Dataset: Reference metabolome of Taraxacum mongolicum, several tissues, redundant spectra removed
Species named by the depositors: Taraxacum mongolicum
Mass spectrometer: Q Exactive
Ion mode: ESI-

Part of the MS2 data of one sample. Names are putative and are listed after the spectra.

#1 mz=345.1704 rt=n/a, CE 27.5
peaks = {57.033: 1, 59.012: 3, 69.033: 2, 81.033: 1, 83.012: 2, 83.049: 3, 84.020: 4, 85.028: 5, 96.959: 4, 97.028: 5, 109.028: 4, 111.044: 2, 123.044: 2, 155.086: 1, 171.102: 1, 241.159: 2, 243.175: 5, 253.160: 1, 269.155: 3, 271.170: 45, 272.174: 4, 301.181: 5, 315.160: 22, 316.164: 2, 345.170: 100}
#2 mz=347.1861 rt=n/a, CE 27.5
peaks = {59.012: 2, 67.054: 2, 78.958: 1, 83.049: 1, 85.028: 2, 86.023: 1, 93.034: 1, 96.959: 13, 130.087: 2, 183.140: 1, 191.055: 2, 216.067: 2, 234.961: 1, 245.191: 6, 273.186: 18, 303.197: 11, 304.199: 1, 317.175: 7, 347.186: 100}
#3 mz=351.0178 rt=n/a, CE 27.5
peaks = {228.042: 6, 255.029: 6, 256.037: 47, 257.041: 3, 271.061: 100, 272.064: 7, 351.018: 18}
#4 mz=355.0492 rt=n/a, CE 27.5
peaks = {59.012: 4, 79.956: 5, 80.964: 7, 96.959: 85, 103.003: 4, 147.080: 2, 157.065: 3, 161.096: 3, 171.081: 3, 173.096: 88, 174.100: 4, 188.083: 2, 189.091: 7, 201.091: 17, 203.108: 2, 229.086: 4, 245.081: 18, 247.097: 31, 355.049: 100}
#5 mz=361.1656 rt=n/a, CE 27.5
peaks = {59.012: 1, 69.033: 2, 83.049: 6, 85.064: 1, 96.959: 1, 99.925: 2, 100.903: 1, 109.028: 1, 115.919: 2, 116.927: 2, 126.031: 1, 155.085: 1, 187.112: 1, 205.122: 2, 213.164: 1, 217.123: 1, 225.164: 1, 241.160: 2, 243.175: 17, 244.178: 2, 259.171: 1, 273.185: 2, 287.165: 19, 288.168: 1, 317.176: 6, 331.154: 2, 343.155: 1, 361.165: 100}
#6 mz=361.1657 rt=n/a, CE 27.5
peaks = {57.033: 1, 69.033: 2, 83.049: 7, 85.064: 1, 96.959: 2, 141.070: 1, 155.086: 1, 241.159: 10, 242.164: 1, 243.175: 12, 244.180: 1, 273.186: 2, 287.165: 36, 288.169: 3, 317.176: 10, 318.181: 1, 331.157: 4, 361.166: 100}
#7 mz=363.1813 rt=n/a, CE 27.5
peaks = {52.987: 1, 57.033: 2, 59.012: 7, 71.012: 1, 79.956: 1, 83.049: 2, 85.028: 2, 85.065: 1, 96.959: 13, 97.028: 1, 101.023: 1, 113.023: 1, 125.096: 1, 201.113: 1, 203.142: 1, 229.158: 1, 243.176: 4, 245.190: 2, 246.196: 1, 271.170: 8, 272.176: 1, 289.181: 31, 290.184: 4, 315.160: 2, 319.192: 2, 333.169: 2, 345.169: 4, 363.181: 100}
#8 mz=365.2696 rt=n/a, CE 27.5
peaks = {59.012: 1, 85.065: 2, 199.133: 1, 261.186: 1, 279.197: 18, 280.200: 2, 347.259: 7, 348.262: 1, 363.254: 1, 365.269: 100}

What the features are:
1 (345.1704): C20H25O5-; most likely C20H26O5 as [M-H]-. No structure assigned. Class: Prenol lipids.
Peak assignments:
- 243.175 C17H23O- (C3H2O4 lost)
- 269.155 C18H21O2- (C2H4O3 lost)
- 271.170 C18H23O2- (C2H2O3 lost)
- 301.181 C19H25O3- (CO2 lost)
- 345.170 precursor
Structure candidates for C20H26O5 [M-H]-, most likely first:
- 30% CC1CCC23COC(=O)C2=CC(O)CC3C1(C)CCC1=CC(=O)OC1
- 29% CC1C(O)CC23COC(=O)C2=CCCC3C1(C)CCC1=CC(=O)OC1
- 4% CC1CCC23COC(=O)C2=CCC(O)C3C1(C)CCC1=CC(=O)OC1
- 37% something else
2 (347.1861): C20H27O5-; most likely C20H28O5 as [M-H]-. No structure assigned. Estimated probability 0.94.
Peak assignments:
- 183.140 C11H19O2- (C9H8O3 lost)
- 245.191 C17H25O- (C3H2O4 lost)
- 273.186 C18H25O2- (C2H2O3 lost)
- 303.197 C19H27O3- (CO2 lost)
- 347.186 precursor
3 (351.0178): C15H11O8S-; most likely C15H12O8S as [M-H]-. No structure assigned. Estimated probability 0.96.
Peak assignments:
- 256.037 C14H8O5-•
- 271.061 C15H11O5- (SO3 lost)
- 351.018 precursor
Structure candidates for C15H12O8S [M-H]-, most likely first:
- 33% Alternariol 5-O-methyl ether-4'-O-sulfate, COc1cc(O)c2c(=O)oc3cc(OS(=O)(=O)O)cc(C)c3c2c1
- 9% 1-hydroxy-3-methoxy-6-sulfo-8-methylxanthone, COc1cc(O)c2c(=O)c3c(C)cc(OS(=O)(=O)O)cc3oc2c1
- 58% something else
4 (355.0492): Unknown.
5 (361.1656): C20H25O6-; most likely C20H26O6 as [M-H]-. No structure assigned. Class: Prenol lipids. Estimated probability 0.97.
Peak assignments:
- 187.112 C13H15O- (C7H10O5 lost)
- 241.160 C17H21O- (C3H4O5 lost)
- 243.175 C17H23O- (C3H2O5 lost)
- 259.171 C17H23O2- (C3H2O4 lost)
- 287.165 C18H23O3- (C2H2O3 lost)
- 317.176 C19H25O4- (CO2 lost)
- 343.155 C20H23O5- (H2O lost)
- 361.165 precursor
Structure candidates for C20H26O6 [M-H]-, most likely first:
- 11% CC1CCC23COC(=O)C2=CC(O)CC3C1(C)CCC1=CC(O)OC1=O
- 89% something else
6 (361.1657): C20H25O6-; most likely C20H26O6 as [M-H]-. No structure assigned. Class: Prenol lipids. Estimated probability 0.99.
Peak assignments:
- 155.086 C12H11-
- 243.175 C17H23O- (C3H2O5 lost)
- 273.186 C18H25O2- (C2O4 lost)
- 287.165 C18H23O3- (C2H2O3 lost)
- 317.176 C19H25O4- (CO2 lost)
- 331.157 C19H23O5- (CH2O lost)
- 361.166 precursor
Structure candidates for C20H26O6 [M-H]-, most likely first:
- 11% CC1CCC23COC(=O)C2=CC(O)CC3C1(C)CCC1=CC(O)OC1=O
- 89% something else
7 (363.1813): C20H27O6-; most likely C20H28O6 as [M-H]-. No structure assigned. Class: Prenol lipids. Estimated probability 0.98.
Peak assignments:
- 243.176 C17H23O- (C3H4O5 lost)
- 271.170 C18H23O2- (C2H4O4 lost)
- 289.181 C18H25O3- (C2H2O3 lost)
- 315.160 C19H23O4- (CH4O2 lost)
- 319.192 C19H27O4- (CO2 lost)
- 363.181 precursor
Structure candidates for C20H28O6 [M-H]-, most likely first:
- 14% CC1C(=O)C23CC1CCC2C12COC(O)C1C(C)(C)C(O)CC2OC3=O
- 8% CC1C(=O)C23CC1CC(O)C2C12COC(O)C1C(C)(C)CCC2OC3=O
- 78% something else
8 (365.2696): Ion formula C22H37O4-; adduct and structure open. Estimated probability 1.00.
Peak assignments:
- 261.186 C17H25O2- (C5H12O2 lost)
- 279.197 C17H27O3- (C5H10O lost)
- 347.259 C22H35O3- (H2O lost)
- 365.269 precursor
